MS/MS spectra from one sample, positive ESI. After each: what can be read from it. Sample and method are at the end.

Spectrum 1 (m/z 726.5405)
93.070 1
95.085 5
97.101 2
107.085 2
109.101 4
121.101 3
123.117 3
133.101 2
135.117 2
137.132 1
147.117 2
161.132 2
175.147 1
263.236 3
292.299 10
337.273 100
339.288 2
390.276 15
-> Likely formula C41H76NO7P ([M+H]+, ion C41H77NO7P+). Retention time: 20.8 min.
Peaks:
  390.276 = C20H41NO4P+
  337.273 = C21H37O3+
  292.299 = C20H38N+
  109.101 = C8H13+
  95.085 = C7H11+

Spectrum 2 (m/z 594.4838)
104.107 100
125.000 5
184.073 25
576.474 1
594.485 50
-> The ion is C32H69NO6P+. Retention time: 17.3 min.
Peaks:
  594.485 = C32H69NO6P+ precursor
  184.073 = C5H15NO4P+
  125.000 = C2H6O4P+
  104.107 = C5H14NO+

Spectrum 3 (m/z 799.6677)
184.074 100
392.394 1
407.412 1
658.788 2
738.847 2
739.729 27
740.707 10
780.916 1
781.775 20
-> Lipid: SM 41:2;O2 (C46H91N2O6P, [M+H]+). Retention time: 23.1 min.
Peaks:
  184.074 = C12H10NO+

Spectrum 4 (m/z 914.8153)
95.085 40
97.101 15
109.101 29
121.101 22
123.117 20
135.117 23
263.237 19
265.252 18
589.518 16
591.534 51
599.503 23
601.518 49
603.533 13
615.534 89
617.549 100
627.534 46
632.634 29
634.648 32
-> The ion is C58H108NO6+. Retention time: 28.1 min.
Peaks:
  634.648 = C42H84NO2+
  632.634 = C42H82NO2+
  627.534 = C41H71O4+
  617.549 = C40H73O4+
  615.534 = C40H71O4+
  603.533 = C39H71O4+
  601.518 = C39H69O4+
  599.503 = C39H67O4+
  591.534 = C38H71O4+
  589.518 = C38H69O4+
  265.252 = C18H33O+
  263.237 = C18H31O+
  135.117 = C10H15+
  123.117 = C9H15+
  121.101 = C9H13+
  109.101 = C8H13+
  97.101 = C7H13+
  95.085 = C7H11+

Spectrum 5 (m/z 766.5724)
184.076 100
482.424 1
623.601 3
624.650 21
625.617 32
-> The ion is C44H81NO7P+. Retention time: 18.7 min.
Peaks:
  625.617 = C43H79NO+•
  184.076 = C12H10NO+

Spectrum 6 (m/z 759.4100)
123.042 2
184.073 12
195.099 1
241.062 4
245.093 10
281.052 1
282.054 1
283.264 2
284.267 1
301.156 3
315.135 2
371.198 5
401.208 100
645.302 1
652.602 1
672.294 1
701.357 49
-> Formula only (level 4): C44H51FN8O3, [M+H]+. Retention time: 8.6 min.
Peaks:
  701.357 = C42H46FN6O3+ (C2H6N2 lost)
  245.093 = C11H10FN6+
  241.062 = C11H6FN6+

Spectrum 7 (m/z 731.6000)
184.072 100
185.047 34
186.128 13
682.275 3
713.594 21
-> Level 3: SM 36:1;O2 | C41H83N2O6P | [M+H]+. Retention time: 18.7 min.
Peaks:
  713.594 = C41H82N2O5P+ (H2O lost)
  186.128 = C13H16N+

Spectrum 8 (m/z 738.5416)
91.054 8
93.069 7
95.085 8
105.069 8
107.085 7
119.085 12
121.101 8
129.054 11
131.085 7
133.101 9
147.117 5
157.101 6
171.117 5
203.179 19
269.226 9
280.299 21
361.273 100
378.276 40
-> The ion is C42H77NO7P+. Retention time: 21.2 min.
Peaks:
  378.276 = C19H41NO4P+
  361.273 = C23H37O3+
  280.299 = C19H38N+
  269.226 = C20H29+
  203.179 = C15H23+
  171.117 = C13H15+
  157.101 = C12H13+
  147.117 = C11H15+
  133.101 = C10H13+
  131.085 = C10H11+
  129.054 = C6H9O3+
  121.101 = C9H13+
  119.085 = C9H11+
  107.085 = C8H11+
  105.069 = C8H9+
  95.085 = C7H11+
  93.069 = C7H9+
  91.054 = C7H7+

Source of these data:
Source: Homo sapiens
Acquired on: LTQ Velos ETD
Method: LC-MS/MS lipidomics positive mode
Clinical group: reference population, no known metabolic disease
Material: blood plasma
Project: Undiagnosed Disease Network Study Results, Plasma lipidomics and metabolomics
